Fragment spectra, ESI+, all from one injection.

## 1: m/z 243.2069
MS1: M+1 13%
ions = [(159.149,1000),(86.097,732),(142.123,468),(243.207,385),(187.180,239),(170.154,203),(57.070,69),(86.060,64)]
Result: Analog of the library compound (CCC(=O)NCCCCCNC(C)=O); mass difference +42.0470, +C3H6. Formula C13H26N2O2, [M+H]+. The link is tentative. Eluted at 482 s. Energy setting: 30.
Peak assignments: 86.060 = C4H8NO+; 86.097 = C5H12N+; 142.123 = C8H16NO+; 159.149 = C8H19N2O+ (loss of C5H8O); 170.154 = C10H20NO+ (loss of C3H7NO); 187.180 = C10H23N2O+ (loss of C3H4O); 243.207 = precursor

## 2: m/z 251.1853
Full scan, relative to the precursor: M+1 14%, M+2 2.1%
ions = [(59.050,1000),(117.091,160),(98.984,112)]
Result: Composition C12H27O5+; not identified further. Class: Organooxygen compounds. Eluted at 454 s. Energy setting: 30.
Peak assignments: 59.050 = C3H7O+; 117.091 = C6H13O2+

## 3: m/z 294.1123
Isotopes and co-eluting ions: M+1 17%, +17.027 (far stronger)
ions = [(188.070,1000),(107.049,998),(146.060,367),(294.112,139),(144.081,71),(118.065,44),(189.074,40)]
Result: Tentative composition C18H16NO3+. Eluted at 463 s. Energy setting: 30.
Peak assignments: 107.049 = C7H7O+; 118.065 = C8H8N+; 144.081 = C10H10N+; 146.060 = C9H8NO+; 188.070 = C11H10NO2+; 294.112 = precursor

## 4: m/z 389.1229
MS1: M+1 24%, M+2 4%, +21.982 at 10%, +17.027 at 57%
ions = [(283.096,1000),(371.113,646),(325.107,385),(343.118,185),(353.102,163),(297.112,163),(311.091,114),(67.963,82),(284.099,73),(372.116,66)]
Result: Likely formula C20H20O8 ([M+H]+, ion C20H21O8+). Eluted at 476 s. Energy setting: 30.
Peak assignments: 283.096 = C17H15O4+; 297.112 = C18H17O4+ (loss of C2H4O4); 311.091 = C18H15O5+ (loss of C2H6O3); 325.107 = C19H17O5+ (loss of CH2O2 + H2O); 343.118 = C19H19O6+ (loss of CH2O2); 353.102 = C20H17O6+ (loss of 2 H2O); 371.113 = C20H19O7+ (loss of H2O)

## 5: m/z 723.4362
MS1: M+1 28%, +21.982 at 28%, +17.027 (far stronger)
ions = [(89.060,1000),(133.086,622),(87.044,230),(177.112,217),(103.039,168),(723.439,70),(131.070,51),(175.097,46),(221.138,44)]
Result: HO-PEG16-OH, OCCOCCOCCOCCOCCOCCOCCOCCOCCOCCOCCOCCOCCOCCOCCOCCO; C32H66O17, [M+H]+. No standard was run. Class: Organooxygen compounds. Eluted at 467 s. Energy setting: 30.
Ranked candidates for C32H66O17 [M+H]+: HO-PEG16-OH, OCCOCCOCCOCCOCCOCCOCCOCCOCCOCCOCCOCCOCCOCCOCCOCCO, p=93%; other, p=7%
Peak assignments: 87.044 = C4H7O2+; 89.060 = C4H9O2+; 103.039 = C4H7O3+; 131.070 = C6H11O3+; 133.086 = C6H13O3+; 175.097 = C8H15O4+; 177.112 = C8H17O4+; 221.138 = C10H21O5+; 723.439 = precursor

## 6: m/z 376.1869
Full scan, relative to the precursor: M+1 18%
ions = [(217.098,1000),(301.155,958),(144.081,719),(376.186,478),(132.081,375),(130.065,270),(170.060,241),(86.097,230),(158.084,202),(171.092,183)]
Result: Likely formula C19H25N3O5 ([M+H]+, ion C19H26N3O5+). Class: Carboxylic acids and derivatives. Eluted at 457 s. Energy setting: 30.
Ranked candidates for C19H25N3O5 [M+H]+: CC(C)CC(NC(=O)C(Cc1c[nH]c2ccccc12)NCC(=O)O)C(=O)O (in silico), p=10%; CCC(C)C(NC(=O)C(Cc1c[nH]c2ccccc12)NCC(=O)O)C(=O)O (in silico), p=5%; other, p=85%
Peak assignments: 86.097 = C5H12N+; 130.065 = C9H8N+; 132.081 = C9H10N+; 144.081 = C10H10N+; 158.084 = C10H10N2+•; 170.060 = C11H8NO+; 171.092 = C11H11N2+; 217.098 = C12H13N2O2+; 301.155 = C17H21N2O3+ (loss of C2H5NO2); 376.186 = precursor

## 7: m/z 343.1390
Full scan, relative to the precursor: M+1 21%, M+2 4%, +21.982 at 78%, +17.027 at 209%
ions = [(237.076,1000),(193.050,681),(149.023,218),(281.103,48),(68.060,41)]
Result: Likely formula C16H22O8 ([M+H]+, ion C16H23O8+). Class: Benzene and substituted derivatives. Eluted at 480 s. Energy setting: 30.
Ranked candidates for C16H22O8 [M+H]+: bis[2-(2-hydroxyethoxy)ethyl] benzene-1,4-dicarboxylate, O=C(OCCOCCO)c1ccc(C(=O)OCCOCCO)cc1, p=43%; O=C(OCCO)c1ccc(C(=O)OCCOCCOCCO)cc1, p=5%; bis[2-(2-hydroxyethoxy)ethyl] benzene-1,3-dicarboxylate, O=C(OCCOCCO)c1cccc(C(=O)OCCOCCO)c1, p=4%; bis[1-(1-hydroxyethoxy)ethyl] benzene-1,4-dicarboxylate, CC(O)OC(C)OC(=O)c1ccc(C(=O)OC(C)OC(C)O)cc1, p=4%; other, p=44%
Peak assignments: 149.023 = C8H5O3+; 193.050 = C10H9O4+; 237.076 = C12H13O5+; 281.103 = C14H17O6+ (loss of C2H6O2)

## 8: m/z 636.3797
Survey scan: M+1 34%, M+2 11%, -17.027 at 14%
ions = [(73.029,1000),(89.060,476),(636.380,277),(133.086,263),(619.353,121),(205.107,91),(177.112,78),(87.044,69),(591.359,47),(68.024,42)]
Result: Likely formula C27H54O15 ([M+NH4]+, ion C27H58NO15+). Class: Carboxylic acids and derivatives. Eluted at 483 s. Energy setting: 30.
Ranked candidates for C27H54O15 [M+NH4]+: O=C(O)CCOCCOCCOCCOCCOCCOCCOCCOCCOCCOCCOCCOCCO, p=16%; O=COCCOCCOCCOCCOCCOCCOCCOCCOCCOCCOCCOCCOCCO (in silico), p=11%; COC(=O)COCCOCCOCCOCCOCCOCCOCCOCCOCCOCCOCCOCCO, p=7%; other, p=66%
Peak assignments: 73.029 = C3H5O2+; 87.044 = C4H7O2+; 89.060 = C4H9O2+; 133.086 = C6H13O3+; 177.112 = C8H17O4+; 205.107 = C9H17O5+; 591.359 = C26H55O14+ (loss of CH3NO); 619.353 = C27H55O15+ (loss of NH3); 636.380 = precursor

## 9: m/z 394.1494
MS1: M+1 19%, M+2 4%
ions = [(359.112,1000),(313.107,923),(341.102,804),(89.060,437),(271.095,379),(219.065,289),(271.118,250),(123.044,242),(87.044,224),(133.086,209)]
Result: Likely formula C19H20O8 ([M+NH4]+, ion C19H24NO8+). Eluted at 465 s. Energy setting: 30.
Peak assignments: 87.044 = C4H7O2+; 89.060 = C4H9O2+; 123.044 = C7H7O2+; 133.086 = C6H13O3+; 219.065 = C12H11O4+; 271.118 = C13H19O6+; 313.107 = C18H17O5+ (loss of CH7NO3); 341.102 = C19H17O6+ (loss of 2 H2O + NH3); 359.112 = C19H19O7+ (loss of H2O + NH3)

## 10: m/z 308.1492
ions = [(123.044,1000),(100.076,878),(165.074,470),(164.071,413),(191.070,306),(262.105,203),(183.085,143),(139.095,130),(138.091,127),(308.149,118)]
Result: Composition C16H22NO5+; not identified further. Eluted at 453 s. Energy setting: 30.
Peak assignments: 100.076 = C5H10NO+; 123.044 = C7H7O2+; 138.091 = C8H12NO+; 164.071 = C9H10NO2+; 191.070 = C11H11O3+; 308.149 = precursor

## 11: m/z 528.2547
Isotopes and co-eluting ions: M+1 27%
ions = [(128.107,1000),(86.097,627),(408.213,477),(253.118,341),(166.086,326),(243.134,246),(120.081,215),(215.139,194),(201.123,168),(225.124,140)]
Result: Likely formula C24H37N3O10 ([M+H]+, ion C24H38N3O10+). Eluted at 458 s. Energy setting: 30.
Ranked candidates for C24H37N3O10 [M+H]+: CC(C)CC(NC1OC(CO)C(O)C(O)C1O)C(=O)NC(CO)C(=O)NC(Cc1ccccc1)C(=O)O (in silico), p=10%; other, p=90%
Peak assignments: 86.097 = C5H12N+; 120.081 = C8H10N+; 128.107 = C7H14NO+; 166.086 = C9H12NO2+; 201.123 = C9H17N2O3+; 215.139 = C10H19N2O3+; 225.124 = C11H17N2O3+; 243.134 = C11H19N2O4+; 253.118 = C12H17N2O4+; 408.213 = C20H30N3O6+

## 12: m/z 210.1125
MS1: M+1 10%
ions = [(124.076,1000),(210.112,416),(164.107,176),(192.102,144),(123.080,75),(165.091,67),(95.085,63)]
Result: Likely formula C11H15NO3 ([M+H]+, ion C11H16NO3+). Eluted at 474 s. Energy setting: 30.
Peak assignments: 95.085 = C7H11+; 123.080 = C8H11O+ (loss of C3H5NO2); 124.076 = C7H10NO+ (loss of C4H6O2); 164.107 = C10H14NO+ (loss of CH2O2); 165.091 = C10H13O2+ (loss of CH3NO); 192.102 = C11H14NO2+ (loss of H2O); 210.112 = precursor

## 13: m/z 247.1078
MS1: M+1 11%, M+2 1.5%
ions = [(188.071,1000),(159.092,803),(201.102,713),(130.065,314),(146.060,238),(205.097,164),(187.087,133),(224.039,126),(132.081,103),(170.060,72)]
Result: Putatively N-Acetyltryptophan (C13H14N2O3, [M+H]+): CC(=O)NC(Cc1c[nH]c2ccccc12)C(=O)O. Compound class: Organic acids and derivatives > Carboxylic acids and derivatives. Eluted at 452 s. Energy setting: 30.
Peak assignments: 130.065 = C9H8N+ indolylmethyl (quinolinium); 132.081 = C9H10N+; 146.060 = C9H8NO+; 159.092 = C10H11N2+ tryptophan immonium; 170.060 = C11H8NO+ (loss of C2H7NO2); 187.087 = C11H11N2O+ (loss of C2H4O2); 188.071 = C11H10NO2+ (loss of C2H5NO); 201.102 = C12H13N2O+ (loss of CH2O2); 205.097 = C11H13N2O2+ (loss of C2H2O)

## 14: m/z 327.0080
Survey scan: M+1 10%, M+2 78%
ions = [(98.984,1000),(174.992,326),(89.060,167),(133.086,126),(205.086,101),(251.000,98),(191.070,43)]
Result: Composition C9H19Cl3O4P+; not identified further. Class: Organic phosphoric acids and derivatives. Eluted at 456 s. Energy setting: 30.
Ranked candidates for C9H18Cl3O4P [M+H]+: Tris(1-chloro-2-propyl)phosphate, CC(CCl)OP(=O)(OC(C)CCl)OC(C)CCl, p=28%; bis(1-chloropropan-2-yl) 2-chloropropyl phosphate, CC(Cl)COP(=O)(OC(C)CCl)OC(C)CCl, p=5%; Tris(2-chloropropyl) phosphate, CC(Cl)COP(=O)(OCC(C)Cl)OCC(C)Cl, p=4%; other, p=63%

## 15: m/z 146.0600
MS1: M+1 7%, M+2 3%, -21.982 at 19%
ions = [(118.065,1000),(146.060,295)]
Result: Composition C9H8NO+; not identified further. Eluted at 470 s. Energy setting: 30.
Peak assignments: 118.065 = C8H8N+ (loss of CO); 146.060 = precursor

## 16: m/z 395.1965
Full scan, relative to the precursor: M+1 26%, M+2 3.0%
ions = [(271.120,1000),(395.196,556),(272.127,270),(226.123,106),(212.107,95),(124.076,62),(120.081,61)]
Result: Tentative composition C23H27N2O4+. Eluted at 474 s. Energy setting: 30.
Peak assignments: 120.081 = C8H10N+; 124.076 = C7H10NO+; 212.107 = C14H14NO+; 226.123 = C15H16NO+; 271.120 = C16H17NO3+•; 272.127 = C16H18NO3+; 395.196 = precursor

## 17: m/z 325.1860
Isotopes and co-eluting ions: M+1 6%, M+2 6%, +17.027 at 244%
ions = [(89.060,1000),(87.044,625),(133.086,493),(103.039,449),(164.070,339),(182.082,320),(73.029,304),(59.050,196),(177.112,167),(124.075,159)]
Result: Likely formula C14H28O8 ([M+H]+, ion C14H29O8+). Eluted at 449 s. Energy setting: 30.
Ranked candidates for C14H28O8 [M+H]+: CCOC(=O)COCCOCCOCCOCCOCCO, p=6%; CCOCCOC(=O)COCCOCCOCCOCCO (in silico), p=6%; formylmethyl hexaethylene glycol, O=CCOCCOCCOCCOCCOCCOCCO, p=6%; COC(=O)CCOCCOCCOCCOCCOCCO, p=5%; other, p=77%
Peak assignments: 59.050 = C3H7O+; 73.029 = C3H5O2+; 87.044 = C4H7O2+; 89.060 = C4H9O2+; 103.039 = C4H7O3+; 133.086 = C6H13O3+; 177.112 = C8H17O4+

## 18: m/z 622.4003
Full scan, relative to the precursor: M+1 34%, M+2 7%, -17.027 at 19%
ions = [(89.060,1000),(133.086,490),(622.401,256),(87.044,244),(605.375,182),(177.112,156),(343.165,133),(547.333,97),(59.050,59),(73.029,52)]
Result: Level 3: related to the [M+NH4]+ ion of dodecaethylene glycol, OCCOCCOCCOCCOCCOCCOCCOCCOCCOCCOCCOCCO, with +C3H6O (+58.0419 Da). Ion C27H60NO14+, neutral C27H56O14. The formula is firmer than the structure. Eluted at 461 s. Energy setting: 30.
Peak assignments: 87.044 = C4H7O2+; 89.060 = C4H9O2+; 133.086 = C6H13O3+; 177.112 = C8H17O4+; 547.333 = C24H51O13+ (loss of C3H9NO); 605.375 = C27H57O14+ (loss of NH3); 622.401 = precursor

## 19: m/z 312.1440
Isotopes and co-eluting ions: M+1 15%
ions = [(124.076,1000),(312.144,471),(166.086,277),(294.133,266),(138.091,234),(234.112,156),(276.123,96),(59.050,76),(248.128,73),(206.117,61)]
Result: Likely formula C15H21NO6 ([M+H]+, ion C15H22NO6+). Eluted at 472 s. Energy setting: 30.
Peak assignments: 59.050 = C3H7O+; 124.076 = C7H10NO+; 138.091 = C8H12NO+; 166.086 = C9H12NO2+; 206.117 = C12H16NO2+; 234.112 = C13H16NO3+ (loss of C2H6O3); 248.128 = C14H18NO3+ (loss of CH2O2 + H2O); 276.123 = C15H18NO4+ (loss of 2 H2O); 294.133 = C15H20NO5+ (loss of H2O); 312.144 = precursor

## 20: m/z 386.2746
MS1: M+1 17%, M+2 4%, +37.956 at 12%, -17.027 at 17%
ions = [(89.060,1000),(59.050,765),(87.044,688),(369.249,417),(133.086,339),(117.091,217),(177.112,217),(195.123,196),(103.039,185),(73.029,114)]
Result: Likely formula C17H36O8 ([M+NH4]+, ion C17H40NO8+). Class: Organooxygen compounds. Eluted at 454 s. Energy setting: 30.
Ranked candidates for C17H36O8 [M+NH4]+: CC(CO)OCC(C)OCC(C)OCCOCCOCCOCCO (in silico), p=15%; CCCOCCOCCOCCOCCOCCOCCOCCO, p=4%; other, p=81%
Peak assignments: 59.050 = C3H7O+; 73.029 = C3H5O2+; 87.044 = C4H7O2+; 89.060 = C4H9O2+; 103.039 = C4H7O3+; 117.091 = C6H13O2+; 133.086 = C6H13O3+; 177.112 = C8H17O4+; 195.123 = C8H19O5+; 369.249 = C17H37O8+ (loss of NH3)

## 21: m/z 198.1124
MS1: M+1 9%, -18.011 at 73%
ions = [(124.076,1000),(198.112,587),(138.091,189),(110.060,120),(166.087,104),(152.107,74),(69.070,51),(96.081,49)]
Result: Likely formula C10H15NO3 ([M+H]+, ion C10H16NO3+). Eluted at 471 s. Energy setting: 30.
Peak assignments: 69.070 = C5H9+; 96.081 = C6H10N+; 110.060 = C6H8NO+ (loss of C4H8O2); 124.076 = C7H10NO+ (loss of C3H6O2); 138.091 = C8H12NO+ (loss of C2H4O2); 152.107 = C9H14NO+ (loss of CH2O2); 166.087 = C9H12NO2+ (loss of CH4O); 198.112 = precursor

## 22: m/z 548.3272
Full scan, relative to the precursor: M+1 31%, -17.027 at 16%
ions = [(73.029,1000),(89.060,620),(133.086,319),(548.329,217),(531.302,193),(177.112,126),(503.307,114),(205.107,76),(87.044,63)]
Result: Likely formula C23H46O13 ([M+NH4]+, ion C23H50NO13+). Class: Carboxylic acids and derivatives. Eluted at 455 s. Energy setting: 30.
Ranked candidates for C23H46O13 [M+NH4]+: O=COCCOCCOCCOCCOCCOCCOCCOCCOCCOCCOCCO (in silico), p=20%; other, p=80%
Peak assignments: 73.029 = C3H5O2+; 87.044 = C4H7O2+; 89.060 = C4H9O2+; 133.086 = C6H13O3+; 177.112 = C8H17O4+; 205.107 = C9H17O5+; 503.307 = C22H47O12+ (loss of CH3NO); 531.302 = C23H47O13+ (loss of NH3); 548.329 = precursor

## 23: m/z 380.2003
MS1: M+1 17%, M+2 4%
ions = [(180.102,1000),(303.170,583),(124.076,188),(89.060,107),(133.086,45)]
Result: Ion C19H30N3O3S+; neutral C19H29N3O3S, RDBE 7; structure open. Eluted at 472 s. Energy setting: 30.
Peak assignments: 124.076 = C7H10NO+; 180.102 = C10H14NO2+; 303.170 = C17H23N2O3+ (loss of C2H7NS)

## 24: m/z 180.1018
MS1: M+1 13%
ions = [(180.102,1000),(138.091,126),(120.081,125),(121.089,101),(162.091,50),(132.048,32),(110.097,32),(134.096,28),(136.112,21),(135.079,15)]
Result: Composition C10H14NO2+; not identified further. Eluted at 477 s. Energy setting: 30.
Peak assignments: 110.097 = C7H12N+ (loss of C3H2O2); 120.081 = C8H10N+ (loss of C2H4O2); 121.089 = C8H11N+•; 134.096 = C9H12N+ (loss of CH2O2); 136.112 = C9H14N+ (loss of CO2); 138.091 = C8H12NO+ (loss of C2H2O); 162.091 = C10H12NO+ (loss of H2O); 180.102 = precursor

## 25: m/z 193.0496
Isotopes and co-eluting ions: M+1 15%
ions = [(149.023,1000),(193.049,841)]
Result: Composition C10H9O4+; not identified further. Eluted at 463 s. Energy setting: 30.
Peak assignments: 149.023 = C8H5O3+ (loss of C2H4O); 193.049 = precursor

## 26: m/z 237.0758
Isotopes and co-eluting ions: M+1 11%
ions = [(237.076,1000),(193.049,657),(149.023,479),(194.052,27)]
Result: Composition C12H13O5+; not identified further. Eluted at 460 s. Energy setting: 30.
Peak assignments: 149.023 = C8H5O3+ (loss of C4H8O2); 193.049 = C10H9O4+ (loss of C2H4O); 237.076 = precursor

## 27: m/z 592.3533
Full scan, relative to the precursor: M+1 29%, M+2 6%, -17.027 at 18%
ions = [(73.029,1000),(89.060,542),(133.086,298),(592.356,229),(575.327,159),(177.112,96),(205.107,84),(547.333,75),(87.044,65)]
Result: Likely formula C25H50O14 ([M+NH4]+, ion C25H54NO14+). Class: Carboxylic acids and derivatives. Eluted at 470 s. Energy setting: 30.
Ranked candidates for C25H50O14 [M+NH4]+: O=COCCOCCOCCOCCOCCOCCOCCOCCOCCOCCOCCOCCO (in silico), p=19%; COC(=O)COCCOCCOCCOCCOCCOCCOCCOCCOCCOCCOCCO, p=5%; O=C(O)CCOCCOCCOCCOCCOCCOCCOCCOCCOCCOCCOCCO, p=4%; other, p=72%
Peak assignments: 73.029 = C3H5O2+; 87.044 = C4H7O2+; 89.060 = C4H9O2+; 133.086 = C6H13O3+; 177.112 = C8H17O4+; 205.107 = C9H17O5+; 547.333 = C24H51O13+ (loss of CH3NO); 575.327 = C25H51O14+ (loss of NH3); 592.356 = precursor

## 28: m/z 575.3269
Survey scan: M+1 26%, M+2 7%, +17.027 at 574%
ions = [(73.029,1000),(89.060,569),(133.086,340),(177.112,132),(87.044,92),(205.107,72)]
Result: Composition C25H51O14+; not identified further. Class: Carboxylic acids and derivatives. Possibly an in-source product of scan 27. Eluted at 474 s. Energy setting: 30.
Peak assignments: 73.029 = C3H5O2+; 87.044 = C4H7O2+; 89.060 = C4H9O2+; 133.086 = C6H13O3+; 177.112 = C8H17O4+; 205.107 = C9H17O5+

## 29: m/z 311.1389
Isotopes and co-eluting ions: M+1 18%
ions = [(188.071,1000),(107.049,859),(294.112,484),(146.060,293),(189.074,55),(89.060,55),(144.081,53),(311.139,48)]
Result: [M+H]+ of C18H18N2O3; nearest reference O=C(O)C(Cc1c[nH]c2ccccc12)NCc1ccccc1O, or a close isomer. Eluted at 456 s. Energy setting: 30.
Peak assignments: 107.049 = C7H7O+; 144.081 = C10H10N+; 146.060 = C9H8NO+; 188.071 = C11H10NO2+; 294.112 = C18H16NO3+ (loss of NH3); 311.139 = precursor

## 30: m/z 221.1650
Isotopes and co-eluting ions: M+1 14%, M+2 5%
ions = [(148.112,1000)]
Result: Likely formula C13H20N2O ([M+H]+, ion C13H21N2O+). Eluted at 473 s. Energy setting: 30.
Peak assignments: 148.112 = C10H14N+ (loss of C3H7NO)

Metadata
Instrument: Thermo Scientific Q Exactive Plus
